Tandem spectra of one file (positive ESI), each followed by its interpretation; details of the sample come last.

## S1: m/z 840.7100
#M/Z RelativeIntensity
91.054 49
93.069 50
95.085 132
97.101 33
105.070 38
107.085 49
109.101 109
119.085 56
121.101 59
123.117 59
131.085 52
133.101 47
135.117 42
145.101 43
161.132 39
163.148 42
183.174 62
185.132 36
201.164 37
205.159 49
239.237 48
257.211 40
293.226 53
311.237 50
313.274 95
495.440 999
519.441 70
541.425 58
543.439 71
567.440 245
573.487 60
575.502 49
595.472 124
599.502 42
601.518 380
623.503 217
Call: Likely formula C53H90O6 ([M+NH4]+, ion C53H94NO6+). It comes off at 1580 s.
Peak formulas, by exact mass: 91.054 C7H7+; 93.069 C7H9+; 95.085 C7H11+; 107.085 C8H11+; 109.101 C8H13+; 119.085 C9H11+; 121.101 C9H13+; 123.117 C9H15+; 131.085 C10H11+; 133.101 C10H13+; 135.117 C10H15+; 145.101 C11H13+; 163.148 C12H19+; 183.174 C12H23O+; 205.159 C14H21O+; 239.237 C16H31O+; 257.211 C15H29O3+; 293.226 C22H29+; 311.237 C22H31O+; 313.274 C19H37O3+; 495.440 C31H59O4+; 519.441 C33H59O4+; 541.425 C35H57O4+; 543.439 C35H59O4+; 567.440 C37H59O4+; 573.487 C37H65O4+; 575.502 C37H67O4+; 595.472 C39H63O4+; 599.502 C39H67O4+; 601.518 C39H69O4+; 623.503 C41H67O4+

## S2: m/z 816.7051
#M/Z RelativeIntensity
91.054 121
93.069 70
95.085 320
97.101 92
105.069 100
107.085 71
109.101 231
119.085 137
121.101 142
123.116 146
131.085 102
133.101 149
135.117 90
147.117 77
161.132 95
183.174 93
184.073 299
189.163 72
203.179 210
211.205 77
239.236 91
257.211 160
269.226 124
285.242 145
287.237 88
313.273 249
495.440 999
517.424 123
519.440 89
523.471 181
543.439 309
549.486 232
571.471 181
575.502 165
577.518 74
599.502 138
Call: Lipid: TG 48:4 (C51H90O6, [M+NH4]+). Sum composition; the individual chains are not resolved. It comes off at 1593 s.
Peak formulas, by exact mass: 91.054 C7H7+; 93.069 C7H9+; 95.085 C7H11+; 97.101 C7H13+; 105.069 C8H9+; 107.085 C8H11+; 109.101 C8H13+; 119.085 C9H11+; 121.101 C9H13+; 123.116 C9H15+; 131.085 C10H11+; 133.101 C10H13+; 135.117 C10H15+; 147.117 C11H15+; 161.132 C12H17+; 183.174 C12H23O+; 189.163 C14H21+; 203.179 C15H23+; 211.205 C14H27O+; 239.236 C16H31O+; 257.211 C15H29O3+; 269.226 C20H29+; 285.242 C17H33O3+; 287.237 C20H31O+; 313.273 C19H37O3+; 495.440 C31H59O4+; 517.424 C33H57O4+; 519.440 C33H59O4+; 523.471 C33H63O4+; 543.439 C35H59O4+; 549.486 C35H65O4+; 571.471 C37H63O4+; 575.502 C37H67O4+; 577.518 C37H69O4+; 599.502 C39H67O4+

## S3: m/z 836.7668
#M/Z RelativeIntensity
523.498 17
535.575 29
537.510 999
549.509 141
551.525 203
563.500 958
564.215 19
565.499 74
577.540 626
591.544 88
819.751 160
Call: Ion formula C52H102NO6+; adduct and structure open. Likely class: Glycerolipids. It comes off at 1679 s.
Peak formulas, by exact mass: 563.500 C36H67O4+

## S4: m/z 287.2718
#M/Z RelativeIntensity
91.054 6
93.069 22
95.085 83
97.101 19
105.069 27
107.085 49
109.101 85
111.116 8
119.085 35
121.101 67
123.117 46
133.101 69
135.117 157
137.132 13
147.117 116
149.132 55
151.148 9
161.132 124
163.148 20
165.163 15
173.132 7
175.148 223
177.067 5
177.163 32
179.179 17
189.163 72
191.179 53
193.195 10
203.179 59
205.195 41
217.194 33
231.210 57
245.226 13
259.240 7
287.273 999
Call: Ion formula C21H35+; adduct and structure open. It comes off at 1717 s.
Peak formulas, by exact mass: 93.069 C7H9+; 95.085 C7H11+; 97.101 C7H13+; 105.069 C8H9+; 107.085 C8H11+; 109.101 C8H13+; 119.085 C9H11+; 121.101 C9H13+; 123.117 C9H15+; 133.101 C10H13+; 135.117 C10H15+; 137.132 C10H17+; 147.117 C11H15+; 149.132 C11H17+; 151.148 C11H19+; 161.132 C12H17+; 163.148 C12H19+; 165.163 C12H21+; 175.148 C13H19+; 177.163 C13H21+; 179.179 C13H23+; 189.163 C14H21+; 191.179 C14H23+; 193.195 C14H25+; 203.179 C15H23+; 205.195 C15H25+; 217.194 C16H25+; 231.210 C17H27+; 245.226 C18H29+; 287.273 C21H35+ precursor

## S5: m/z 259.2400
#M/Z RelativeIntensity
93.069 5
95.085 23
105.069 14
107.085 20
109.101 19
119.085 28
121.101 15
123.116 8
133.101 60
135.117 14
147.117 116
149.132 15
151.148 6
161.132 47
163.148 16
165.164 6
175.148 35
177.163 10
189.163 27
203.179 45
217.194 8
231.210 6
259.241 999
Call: Ion formula C19H31+; adduct and structure open. It comes off at 1719 s.
Peak formulas, by exact mass: 93.069 C7H9+; 95.085 C7H11+; 105.069 C8H9+; 107.085 C8H11+; 109.101 C8H13+; 119.085 C9H11+; 121.101 C9H13+; 123.116 C9H15+; 133.101 C10H13+; 135.117 C10H15+; 147.117 C11H15+; 149.132 C11H17+; 151.148 C11H19+; 161.132 C12H17+; 163.148 C12H19+; 165.164 C12H21+; 175.148 C13H19+; 177.163 C13H21+; 189.163 C14H21+; 203.179 C15H23+; 217.194 C16H25+; 231.210 C17H27+; 259.241 C19H31+ precursor

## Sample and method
Instrument: LTQ Velos ETD
Study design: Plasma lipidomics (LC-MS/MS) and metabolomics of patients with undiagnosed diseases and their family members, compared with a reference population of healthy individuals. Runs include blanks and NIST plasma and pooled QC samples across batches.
Method: LC-MS/MS lipidomics, positive mode
Run type: pooled QC
Project: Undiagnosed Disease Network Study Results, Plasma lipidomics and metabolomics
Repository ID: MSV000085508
